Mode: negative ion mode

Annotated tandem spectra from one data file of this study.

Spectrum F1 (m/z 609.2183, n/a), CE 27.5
59.0138, int 63 C2H3O2-
71.0138, int 13 C3H3O2-
75.0087, int 9 C2H3O3-
85.0295, int 11 C4H5O2-
113.0244, int 9 C5H5O3-
147.0452, int 19 C9H7O2-
149.0607, int 100 C9H9O2-
175.0398, int 14 C10H7O3-
193.0504, int 54 C10H9O4-
205.0351, int 11 C7H9O7-
219.0296, int 41 C11H7O5-
359.2800, int 27
591.2079, int 22 C29H35O13- loss of H2O
609.2198, int 47 C29H37O14- precursor
ID: C29H37O14-; most likely C29H38O14 as [M-H]-. No structure assigned. Estimated probability 0.98.

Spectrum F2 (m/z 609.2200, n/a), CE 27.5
59.0138, int 13 C2H3O2-
61.9883, int 8
71.0138, int 7 C3H3O2-
125.0246, int 6 C6H5O3-
147.0451, int 10 C9H7O2-
149.0608, int 100 C9H9O2-
165.1283, int 7 C11H17O-
183.1391, int 8 C11H19O2-
193.0505, int 66 C10H9O4-
219.0298, int 43 C11H7O5-
284.0329, int 6
293.1398, int 7 C16H21O5-
565.2310, int 6 C28H37O12- loss of CO2
609.2182, int 42 C29H37O14- precursor
ID: C29H37O14-; most likely C29H38O14 as [M-H]-. No structure assigned. Estimated probability 0.99.

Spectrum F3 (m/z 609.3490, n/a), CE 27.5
57.0345, int 3 C3H5O-
59.0138, int 9 C2H3O2-
71.0138, int 9 C3H3O2-
75.0087, int 9 C2H3O3-
85.0295, int 11 C4H5O2-
87.0087, int 4 C3H3O3-
99.0088, int 6 C4H3O3-
113.0244, int 10 C5H5O3-
149.0607, int 5 C9H9O2-
249.0613, int 9 C9H13O8-
313.2383, int 6 C18H33O4-
359.2800, int 52 C20H39O5-
360.2832, int 4
609.3489, int 100 C29H53O13- precursor
ID: C29H53O13-; most likely C29H54O13 as [M-H]-. No structure assigned. Estimated probability 0.95.

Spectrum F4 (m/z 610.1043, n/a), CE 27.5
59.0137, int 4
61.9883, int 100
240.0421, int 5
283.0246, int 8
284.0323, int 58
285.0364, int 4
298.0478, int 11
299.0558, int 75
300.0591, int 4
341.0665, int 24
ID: Not annotated.

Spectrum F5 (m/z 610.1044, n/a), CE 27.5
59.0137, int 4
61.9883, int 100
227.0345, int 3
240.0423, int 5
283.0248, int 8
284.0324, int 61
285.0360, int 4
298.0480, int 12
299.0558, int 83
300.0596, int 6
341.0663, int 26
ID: Unassigned.

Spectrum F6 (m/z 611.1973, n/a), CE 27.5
59.0138, int 17 C2H3O2-
93.0345, int 23 C6H5O-
134.0371, int 20 C8H6O2-•
136.0166, int 48 C7H4O3-•
149.0606, int 15 C9H9O2-
151.0399, int 67 C8H7O3-
165.0191, int 27 C8H5O4-
173.0453, int 68 C7H9O5-
180.0426, int 16 C9H8O4-•
181.0503, int 16 C9H9O4-
191.0560, int 24 C7H11O6-
195.0660, int 21 C10H11O4-
437.1448, int 100 C21H25O10-
611.2020, int 17 C28H35O15- precursor
ID: Composition C28H35O15-; not identified further. Estimated probability 0.99.

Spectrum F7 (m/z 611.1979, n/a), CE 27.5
59.0138, int 22 C2H3O2-
93.0345, int 27 C6H5O-
134.0374, int 21 C8H6O2-•
136.0166, int 54 C7H4O3-•
149.0606, int 16 C9H9O2-
151.0400, int 73 C8H7O3-
165.0192, int 27 C8H5O4-
173.0454, int 79 C7H9O5-
180.0430, int 17 C9H8O4-•
181.0505, int 19 C9H9O4-
191.0559, int 24 C7H11O6-
195.0661, int 28 C10H11O4-
437.1449, int 100 C21H25O10-
611.2024, int 21 C28H35O15- precursor
ID: Composition C28H35O15-; not identified further. Estimated probability 0.99.

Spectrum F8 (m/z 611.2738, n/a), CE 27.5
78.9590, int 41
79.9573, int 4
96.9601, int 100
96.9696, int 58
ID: Unknown.

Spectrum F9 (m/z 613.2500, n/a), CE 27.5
59.0138, int 7 C2H3O2-
71.0139, int 7 C3H3O2-
85.0294, int 11 C4H5O2-
93.0346, int 41 C6H5O-
99.0452, int 8 C5H7O2-
111.0452, int 11 C6H7O2-
137.0245, int 7 C7H5O3-
155.0350, int 10 C7H7O4-
173.0454, int 100 C7H9O5-
191.0562, int 9 C7H11O6-
221.1546, int 23 C14H21O2-
265.1442, int 22 C15H21O4-
439.1969, int 34 C22H31O9-
613.2493, int 84 C29H41O14- precursor
ID: Composition C29H41O14-; not identified further. Estimated probability 0.94.

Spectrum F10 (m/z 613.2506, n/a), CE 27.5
59.0139, int 5 C2H3O2-
61.9883, int 10
85.0295, int 12 C4H5O2-
93.0346, int 14 C6H5O-
99.0452, int 22 C5H7O2-
111.0452, int 11 C6H7O2-
155.0349, int 14 C7H7O4-
173.0454, int 26 C7H9O5-
191.0555, int 7 C7H11O6-
203.1436, int 9 C14H19O-
221.1546, int 63 C14H21O2-
265.1444, int 52 C15H21O4-
439.1969, int 36 C22H31O9-
613.2498, int 100 C29H41O14- precursor
ID: Composition C29H41O14-; not identified further. Estimated probability 0.94.

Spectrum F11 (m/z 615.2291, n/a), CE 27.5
59.0138, int 25 C2H3O2-
71.0138, int 14 C3H3O2-
73.0294, int 13 C3H5O2-
87.0087, int 11 C3H3O3-
93.0345, int 12 C6H5O-
111.0089, int 11 C5H3O3-
113.9959, int 41 C4H2O4-•
115.0039, int 16 C4H3O4-
156.0064, int 49 C6H4O5-•
173.0453, int 19 C7H9O5-
174.0168, int 100 C6H6O6-•
191.0557, int 13 C7H11O6-
511.2182, int 12 C25H35O11-
615.2278, int 18 C28H39O15- precursor
ID: Ion formula probably C28H39O15-. Estimated probability 0.77.

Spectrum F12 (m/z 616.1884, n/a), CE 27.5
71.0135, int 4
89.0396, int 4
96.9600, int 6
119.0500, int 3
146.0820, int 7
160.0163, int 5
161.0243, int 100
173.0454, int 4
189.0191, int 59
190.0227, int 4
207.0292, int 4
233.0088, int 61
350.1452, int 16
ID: No annotation.

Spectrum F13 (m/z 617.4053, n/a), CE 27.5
55.0186, int 1 C3H3O-
57.0344, int 4 C3H5O-
59.0136, int 2 C2H3O2-
61.9881, int 2
71.0137, int 4 C3H3O2-
72.9929, int 2 C2HO3-
75.0087, int 26 C2H3O3-
78.9589, int 2
83.0138, int 2 C4H3O2-
85.0295, int 23 C4H5O2-
87.0085, int 2 C3H3O3-
95.0138, int 3 C5H3O2-
113.0245, int 9 C5H5O3-
617.4052, int 100 C36H57O8- precursor
ID: C36H57O8-; most likely C36H58O8 as [M-H]-. No structure assigned. Estimated probability 0.93.

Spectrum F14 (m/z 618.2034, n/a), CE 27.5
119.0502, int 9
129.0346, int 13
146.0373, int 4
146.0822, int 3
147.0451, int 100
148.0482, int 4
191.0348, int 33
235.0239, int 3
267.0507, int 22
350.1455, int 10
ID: Unassigned.

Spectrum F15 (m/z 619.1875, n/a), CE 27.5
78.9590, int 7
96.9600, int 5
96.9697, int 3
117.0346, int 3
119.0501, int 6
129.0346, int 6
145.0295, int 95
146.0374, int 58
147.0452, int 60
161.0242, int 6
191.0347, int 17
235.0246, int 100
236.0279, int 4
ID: No confident match or formula.

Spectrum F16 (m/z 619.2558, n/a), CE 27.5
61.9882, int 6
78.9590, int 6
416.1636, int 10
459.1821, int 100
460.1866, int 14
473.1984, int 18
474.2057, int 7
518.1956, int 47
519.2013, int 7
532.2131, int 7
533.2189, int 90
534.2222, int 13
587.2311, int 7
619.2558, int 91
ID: No annotation.

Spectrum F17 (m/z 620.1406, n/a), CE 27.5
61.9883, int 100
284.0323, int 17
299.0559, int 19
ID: Unknown.

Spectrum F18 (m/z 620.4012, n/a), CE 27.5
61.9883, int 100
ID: Unknown.

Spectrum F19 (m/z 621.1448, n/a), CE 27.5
59.0138, int 84 C2H3O2-
71.0138, int 44 C3H3O2-
85.0295, int 45 C4H5O2-
89.0244, int 31 C3H5O3-
145.0295, int 37 C9H5O2-
147.0452, int 81 C9H7O2-
164.0478, int 25 C9H8O3-•
165.0404, int 52 C5H9O6-
175.0398, int 24 C10H7O3-
217.0140, int 39
218.0217, int 47 C11H6O5-•
397.0925, int 100 C21H17O8-
415.1032, int 64 C21H19O9-
517.2657, int 34
ID: C28H29O16-; most likely C28H30O16 as [M-H]-. No structure assigned. Estimated probability 0.96.

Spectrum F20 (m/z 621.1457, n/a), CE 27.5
159.0452, int 100 C10H7O2-
161.0607, int 35 C10H9O2-
173.0606, int 34 C11H9O2-
277.0506, int 36 C17H9O4-
297.0768, int 49 C17H13O5-
312.1004, int 37 C18H16O5-•
323.0556, int 28 C18H11O6-
327.1235, int 88 C19H19O5-
338.0792, int 31 C19H14O6-•
353.1030, int 68 C20H17O6-
371.1133, int 74 C20H19O7-
397.0926, int 43 C21H17O8-
415.1033, int 46 C21H19O9-
621.1458, int 75 C28H29O16- precursor
ID: C28H29O16-; most likely C28H30O16 as [M-H]-. No structure assigned. Estimated probability 0.99.
